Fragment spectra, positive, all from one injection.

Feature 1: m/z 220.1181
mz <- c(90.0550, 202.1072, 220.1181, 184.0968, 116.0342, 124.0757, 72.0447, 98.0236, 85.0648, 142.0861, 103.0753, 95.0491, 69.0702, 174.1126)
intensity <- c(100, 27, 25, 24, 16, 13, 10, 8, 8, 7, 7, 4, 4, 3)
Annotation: C9H17NO5, seen as [M+H]+. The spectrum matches pantothenic acid, CC(C)(CO)C(O)C(=O)NCCC(=O)O (MSI level 2). Elutes at 0.5 min.
Peak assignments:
m/z 220.1181 C9H18NO5+ precursor
m/z 202.1072 C9H16NO4+ loss of H2O
m/z 184.0968 C9H14NO3+ loss of 2 H2O
m/z 174.1126 C8H16NO3+ loss of CH2O2
m/z 142.0861 C7H12NO2+ loss of C2H6O3
m/z 124.0757 C7H10NO+ loss of C2H8O4
m/z 116.0342 C4H6NO3+ (*C(=O)NCCC(=O)O)
m/z 103.0753 C5H11O2+ (*C(O)C(C)(C)CO)
m/z 98.0236 C4H4NO2+ loss of C5H14O3
m/z 95.0491 C6H7O+ loss of C3H11NO4
m/z 90.0550 C3H8NO2+ loss of C6H10O3
m/z 85.0648 C5H9O+ loss of C4H9NO4
m/z 72.0447 C3H6NO+ loss of C6H12O4
m/z 69.0702 C5H9+ loss of C4H9NO5

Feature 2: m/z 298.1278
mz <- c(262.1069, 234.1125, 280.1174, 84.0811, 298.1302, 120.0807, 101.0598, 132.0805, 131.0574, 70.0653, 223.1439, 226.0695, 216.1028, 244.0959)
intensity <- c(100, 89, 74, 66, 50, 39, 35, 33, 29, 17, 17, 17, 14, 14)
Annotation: No confident match or formula. Elutes at 0.5 min.

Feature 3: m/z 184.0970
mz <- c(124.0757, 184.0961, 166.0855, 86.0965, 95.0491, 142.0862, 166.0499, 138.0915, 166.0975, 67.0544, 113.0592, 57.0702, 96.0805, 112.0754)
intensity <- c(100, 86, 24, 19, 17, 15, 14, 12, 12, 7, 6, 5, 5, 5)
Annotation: The ion is C9H14NO3+. Estimated probability 1.00. Elutes at 0.5 min.
Peak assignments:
m/z 184.0961 C9H14NO3+ precursor
m/z 166.0855 C9H12NO2+ loss of H2O
m/z 142.0862 C7H12NO2+ loss of C2H2O
m/z 138.0915 C8H12NO+ loss of CH2O2
m/z 124.0757 C7H10NO+ loss of C2H4O2
m/z 113.0592 C6H9O2+ loss of C3H5NO
m/z 112.0754 C6H10NO+ loss of C3H4O2
m/z 96.0805 C6H10N+ loss of C3H4O3
m/z 95.0491 C6H7O+ loss of C3H7NO2
m/z 86.0965 C5H12N+ loss of C4H2O3
m/z 67.0544 C5H7+ loss of C4H7NO3
m/z 57.0702 C4H9+ loss of C5H5NO3

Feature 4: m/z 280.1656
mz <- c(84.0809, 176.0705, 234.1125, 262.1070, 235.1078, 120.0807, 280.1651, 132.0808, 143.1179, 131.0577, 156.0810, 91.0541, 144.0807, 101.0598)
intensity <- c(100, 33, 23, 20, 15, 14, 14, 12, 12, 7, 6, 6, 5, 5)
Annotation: The ion is C14H22N3O3+. Estimated probability 0.98. Elutes at 0.6 min.
Peak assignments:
m/z 280.1651 C14H22N3O3+ precursor
m/z 235.1078 C12H15N2O3+ loss of C2H7N
m/z 234.1125 C13H16NO3+ loss of CH6N2
m/z 176.0705 C10H10NO2+ loss of C4H12N2O
m/z 156.0810 C11H10N+ loss of C3H12N2O3
m/z 144.0807 C10H10N+ loss of C4H12N2O3
m/z 143.1179 C7H15N2O+ loss of C7H7NO2
m/z 132.0808 C9H10N+ loss of C5H12N2O3
m/z 120.0807 C8H10N+ loss of C6H12N2O3
m/z 101.0598 C5H9O2+ loss of C9H13N3O
m/z 91.0541 C7H7+ loss of C7H15N3O3
m/z 84.0809 C5H10N+ loss of C9H12N2O3

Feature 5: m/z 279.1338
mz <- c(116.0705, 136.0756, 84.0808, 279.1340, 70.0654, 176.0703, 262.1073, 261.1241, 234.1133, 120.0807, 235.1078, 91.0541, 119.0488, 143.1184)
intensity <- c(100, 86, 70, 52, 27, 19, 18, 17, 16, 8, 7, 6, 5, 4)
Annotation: [M+H]+ of C14H18N2O4. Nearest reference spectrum tyrosyl-proline, NC(Cc1ccc(O)cc1)C(=O)N1CCCC1C(=O)O; the fit is partial, so an isomer is as likely. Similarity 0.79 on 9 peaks. Elutes at 0.6 min.
Peak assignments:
m/z 279.1340 C14H19N2O4+ precursor
m/z 262.1073 C14H16NO4+ loss of NH3
m/z 234.1133 C13H16NO3+ loss of CH3NO
m/z 176.0703 C10H10NO2+ loss of C4H9NO2
m/z 136.0756 C8H10NO+ loss of C6H9NO3
m/z 120.0807 C8H10N+ loss of C6H9NO4
m/z 119.0488 C8H7O+ loss of C6H12N2O3
m/z 116.0705 C5H10NO2+ loss of C9H9NO2
m/z 91.0541 C7H7+ loss of C7H12N2O4
m/z 84.0808 C5H10N+ loss of C9H9NO4
m/z 70.0654 C4H8N+

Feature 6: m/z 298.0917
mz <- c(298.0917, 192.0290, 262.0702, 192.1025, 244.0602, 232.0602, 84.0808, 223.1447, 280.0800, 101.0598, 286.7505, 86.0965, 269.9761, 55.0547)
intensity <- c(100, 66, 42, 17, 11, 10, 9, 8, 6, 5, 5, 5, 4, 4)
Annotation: Ion C13H16NO7+, likely [M+H]+ of C13H15NO7; structure open. Estimated probability 0.84. Elutes at 0.6 min.
Peak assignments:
m/z 298.0917 C13H16NO7+ precursor
m/z 262.0702 C13H12NO5+ loss of 2 H2O
m/z 244.0602 C13H10NO4+ loss of 3 H2O
m/z 232.0602 C12H10NO4+ loss of CH6O3
m/z 192.1025 C11H14NO2+ loss of C2H2O5
m/z 192.0290 C9H6NO4+ loss of C4H10O3
m/z 101.0598 C5H9O2+ loss of C8H7NO5
m/z 86.0965 C5H12N+
m/z 84.0808 C5H10N+
m/z 55.0547 C4H7+

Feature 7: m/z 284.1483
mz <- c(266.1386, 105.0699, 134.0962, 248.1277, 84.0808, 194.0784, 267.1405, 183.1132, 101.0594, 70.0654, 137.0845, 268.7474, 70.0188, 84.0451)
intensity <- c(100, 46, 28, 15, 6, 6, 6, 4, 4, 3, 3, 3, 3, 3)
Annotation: Ion C14H22NO5+, likely [M+H]+ of C14H21NO5; structure open. Estimated probability 0.97. Elutes at 0.7 min.
Peak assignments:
m/z 266.1386 C14H20NO4+ loss of H2O
m/z 248.1277 C14H18NO3+ loss of 2 H2O
m/z 134.0962 C9H12N+ loss of C5H10O5
m/z 105.0699 C8H9+ loss of C6H13NO5
m/z 101.0594 C5H9O2+ loss of C9H13NO3
m/z 84.0808 C5H10N+
Ranked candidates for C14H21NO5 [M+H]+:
0.14 3,4,5,6-tetrahydroxy-2-(2-phenylethylamino)hexanal, O=CC(NCCc1ccccc1)C(O)C(O)C(O)CO
0.05 OCC1OC(O)(CNCCc2ccccc2)C(O)C1O (in silico)
0.05 OC1COC(O)(CNCCc2ccccc2)C(O)C1O (in silico)
0.03 OCC1(O)OC(CNCCc2ccccc2)C(O)C1O
0.73 not listed

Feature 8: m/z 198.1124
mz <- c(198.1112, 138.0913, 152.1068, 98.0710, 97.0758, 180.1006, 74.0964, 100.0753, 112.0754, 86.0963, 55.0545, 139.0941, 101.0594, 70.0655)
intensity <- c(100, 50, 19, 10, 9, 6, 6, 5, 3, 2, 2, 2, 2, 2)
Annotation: The ion is C10H16NO3+. Estimated probability 1.00. Elutes at 0.7 min.
Peak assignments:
m/z 198.1112 C10H16NO3+ precursor
m/z 152.1068 C9H14NO+ loss of CH2O2
m/z 138.0913 C8H12NO+ loss of C2H4O2
m/z 112.0754 C6H10NO+ loss of C4H6O2
m/z 100.0753 C5H10NO+ loss of C5H6O2
m/z 86.0963 C5H12N+ loss of C5H4O3
m/z 74.0964 C4H12N+ loss of C6H4O3
m/z 55.0545 C4H7+ loss of C6H9NO3

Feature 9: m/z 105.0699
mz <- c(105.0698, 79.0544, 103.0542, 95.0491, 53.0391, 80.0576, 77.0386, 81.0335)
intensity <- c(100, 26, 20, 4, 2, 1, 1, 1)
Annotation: The ion is C8H9+. Possibly formed in the source. Estimated probability 1.00. Elutes at 0.7 min.
Peak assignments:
m/z 105.0698 C8H9+ precursor
m/z 79.0544 C6H7+ loss of C2H2
m/z 53.0391 C4H5+ loss of C4H4

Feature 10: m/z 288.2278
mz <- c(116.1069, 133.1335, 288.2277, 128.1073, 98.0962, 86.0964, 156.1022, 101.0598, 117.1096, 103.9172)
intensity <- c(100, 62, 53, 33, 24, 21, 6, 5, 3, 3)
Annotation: Ion C14H30N3O3+, likely [M+H]+ of C14H29N3O3; structure open. Estimated probability 0.95. Elutes at 0.7 min.
Peak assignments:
m/z 288.2277 C14H30N3O3+ precursor
m/z 156.1022 C8H14NO2+ loss of C6H16N2O
m/z 133.1335 C6H17N2O+ loss of C8H13NO2
m/z 128.1073 C7H14NO+ loss of C7H16N2O2
m/z 116.1069 C6H14NO+ loss of C8H16N2O2
m/z 101.0598 C5H9O2+ loss of C9H21N3O
m/z 98.0962 C6H12N+ loss of C8H18N2O3
m/z 86.0964 C5H12N+

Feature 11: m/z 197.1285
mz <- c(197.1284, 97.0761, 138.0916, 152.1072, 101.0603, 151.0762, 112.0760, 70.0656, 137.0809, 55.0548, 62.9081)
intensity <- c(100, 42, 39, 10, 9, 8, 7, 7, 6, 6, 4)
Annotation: The ion is C10H17N2O2+. Estimated probability 0.90. Elutes at 0.7 min.
Peak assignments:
m/z 197.1284 C10H17N2O2+ precursor
m/z 152.1072 C9H14NO+ loss of CH3NO
m/z 151.0762 C9H11O2+ loss of CH6N2
m/z 138.0916 C8H12NO+ loss of C2H5NO
m/z 112.0760 C6H10NO+ loss of C4H7NO
m/z 101.0603 C5H9O2+ loss of C5H8N2
m/z 97.0761 C5H9N2+ loss of C5H8O2
m/z 70.0656 C4H8N+ loss of C6H9NO2
m/z 55.0548 C4H7+ loss of C6H10N2O2
Ranked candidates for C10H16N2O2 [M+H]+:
0.26 tert-butyl 2-cyanopyrrolidine-1-carboxylate, CC(C)(C)OC(=O)N1CCCC1C#N
0.74 not listed

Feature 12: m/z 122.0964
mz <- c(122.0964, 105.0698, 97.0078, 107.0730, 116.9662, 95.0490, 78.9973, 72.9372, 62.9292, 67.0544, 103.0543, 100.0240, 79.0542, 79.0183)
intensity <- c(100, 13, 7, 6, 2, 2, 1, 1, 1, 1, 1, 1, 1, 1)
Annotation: The ion is C8H12N+. Likely class: Benzene and substituted derivatives. Estimated probability 1.00. Elutes at 0.8 min.
Peak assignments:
m/z 122.0964 C8H12N+ precursor
m/z 107.0730 C7H9N+•
m/z 105.0698 C8H9+ loss of NH3
m/z 79.0542 C6H7+ loss of C2H5N
m/z 67.0544 C5H7+ loss of C3H5N
Ranked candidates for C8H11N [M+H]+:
0.12 2,6-Xylidine, Cc1cccc(C)c1N
0.88 not listed

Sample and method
Sample origin: Rattus norvegicus
Mass spectrometer: Q Exactive
Extract: 50% MeOH
Method: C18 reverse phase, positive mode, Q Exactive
Material: cecum
Setting: site MI
Title: CMI - SEED - Cecum Metabolomics
MassIVE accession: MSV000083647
